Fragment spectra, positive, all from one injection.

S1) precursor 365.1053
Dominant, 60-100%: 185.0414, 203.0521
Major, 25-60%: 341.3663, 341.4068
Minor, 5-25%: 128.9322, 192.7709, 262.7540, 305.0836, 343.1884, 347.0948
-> Ion formula C12H22NaO11+; adduct and structure open. Confidence 0.98. Eluted at 1.0 min.
Annotated peaks: 347.0948: C12H20NaO10+ loss of H2O; 305.0836: C10H18NaO9+ loss of C2H4O2; 203.0521: C6H12NaO6+ loss of C6H10O5; 185.0414: C6H10NaO5+ loss of C6H12O6

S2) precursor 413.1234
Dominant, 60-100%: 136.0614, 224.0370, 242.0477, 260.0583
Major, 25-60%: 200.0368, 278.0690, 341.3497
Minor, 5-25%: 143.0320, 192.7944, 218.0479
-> C15H21N6O6S+; most likely C15H20N6O6S as [M+H]+. No structure assigned. Likely class: 5'-deoxyribonucleosides. Confidence 0.90. Eluted at 1.8 min.
Annotated peaks: 260.0583: C10H14NO5S+ loss of C5H7N5O; 242.0477: C10H12NO4S+ loss of C5H9N5O2; 224.0370: C10H10NO3S+ loss of C5H11N5O3; 218.0479: C8H12NO4S+ loss of C7H9N5O2; 200.0368: C8H10NO3S+; 136.0614: C5H6N5+
Ranked candidates for C15H20N6O6S [M+H]+: CC(=O)NC(CSCC1OC(n2cnc3c(N)ncnc32)C(O)C1O)C(=O)O (in silico), p=0.19; not listed, p=0.81

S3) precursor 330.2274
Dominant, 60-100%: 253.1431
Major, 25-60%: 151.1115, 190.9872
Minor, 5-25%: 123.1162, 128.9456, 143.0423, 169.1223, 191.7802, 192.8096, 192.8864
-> Ion formula C17H32NO5+; adduct and structure open. Confidence 0.95. Eluted at 5.4 min.
Annotated peaks: 253.1431: C14H21O4+ loss of C3H11NO; 169.1223: C10H17O2+ loss of C7H15NO3; 151.1115: C10H15O+ loss of C7H17NO4; 123.1162: C9H15+

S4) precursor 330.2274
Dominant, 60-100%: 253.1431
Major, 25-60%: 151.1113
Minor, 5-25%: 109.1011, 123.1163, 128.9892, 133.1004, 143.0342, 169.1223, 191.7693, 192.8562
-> Ion formula C17H32NO5+; adduct and structure open. Confidence 1.00. Eluted at 5.5 min.
Annotated peaks: 253.1431: C14H21O4+ loss of C3H11NO; 169.1223: C10H17O2+ loss of C7H15NO3; 151.1113: C10H15O+ loss of C7H17NO4; 133.1004: C10H13+ loss of C7H19NO5; 123.1163: C9H15+; 109.1011: C8H13+

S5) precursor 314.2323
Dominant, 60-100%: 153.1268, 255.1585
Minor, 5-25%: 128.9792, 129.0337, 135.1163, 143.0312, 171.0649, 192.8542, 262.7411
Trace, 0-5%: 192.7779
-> Ion formula C17H32NO4+; adduct and structure open. Likely class: Fatty Acyls. Confidence 1.00. Eluted at 7.7 min.
Annotated peaks: 255.1585: C14H23O4+ loss of C3H9N; 171.0649: C8H11O4+ loss of C9H21N; 153.1268: C10H17O+ loss of C7H15NO3; 135.1163: C10H15+ loss of C7H17NO4

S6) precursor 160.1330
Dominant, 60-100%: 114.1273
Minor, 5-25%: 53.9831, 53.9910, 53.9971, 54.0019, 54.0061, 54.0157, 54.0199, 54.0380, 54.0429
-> Ion formula C8H18NO2+; adduct and structure open. Likely class: Carboxylic acids and derivatives. Confidence 1.00. Eluted at 7.7 min.
Annotated peaks: 114.1273: C7H16N+ loss of CH2O2

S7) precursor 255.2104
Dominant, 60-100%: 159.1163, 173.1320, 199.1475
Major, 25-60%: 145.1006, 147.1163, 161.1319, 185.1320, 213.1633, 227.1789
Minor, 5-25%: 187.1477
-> Ion formula C19H27+; adduct and structure open. May be an in-source fragment. Confidence 1.00. Eluted at 8.7 min.
Annotated peaks: 227.1789: C17H23+ loss of C2H4; 213.1633: C16H21+ loss of C3H6; 199.1475: C15H19+ loss of C4H8; 187.1477: C14H19+ loss of C5H8; 185.1320: C14H17+ loss of C5H10; 173.1320: C13H17+ loss of C6H10; 161.1319: C12H17+ loss of C7H10; 159.1163: C12H15+ loss of C7H12; 147.1163: C11H15+ loss of C8H12; 145.1006: C11H13+ loss of C8H14

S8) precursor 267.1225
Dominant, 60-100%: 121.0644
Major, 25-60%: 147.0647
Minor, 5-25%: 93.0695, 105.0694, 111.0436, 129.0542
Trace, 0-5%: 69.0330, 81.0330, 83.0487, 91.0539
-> Ion formula C14H19O5+; adduct and structure open. Confidence 0.99. Eluted at 9.5 min.
Annotated peaks: 147.0647: C6H11O4+ loss of C8H8O; 121.0644: C8H9O+ loss of C6H10O4; 111.0436: C6H7O2+ loss of C8H12O3; 105.0694: C8H9+ loss of C6H10O5; 93.0695: C7H9+ loss of C7H10O5; 69.0330: C4H5O+ loss of C10H14O4

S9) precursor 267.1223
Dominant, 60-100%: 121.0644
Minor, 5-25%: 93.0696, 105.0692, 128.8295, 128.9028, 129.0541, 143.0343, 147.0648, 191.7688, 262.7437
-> Ion formula C14H19O5+; adduct and structure open. Confidence 0.99. Eluted at 9.5 min.
Annotated peaks: 147.0648: C6H11O4+ loss of C8H8O; 121.0644: C8H9O+ loss of C6H10O4; 105.0692: C8H9+ loss of C6H10O5; 93.0696: C7H9+ loss of C7H10O5

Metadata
Organism: Homo sapiens
Acquired on: LTQ Orbitrap
Method: positive ionization, DDA, LTQ Orbitrap
Time: 60 min
Treatment: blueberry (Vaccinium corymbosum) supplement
Material: urine
Study: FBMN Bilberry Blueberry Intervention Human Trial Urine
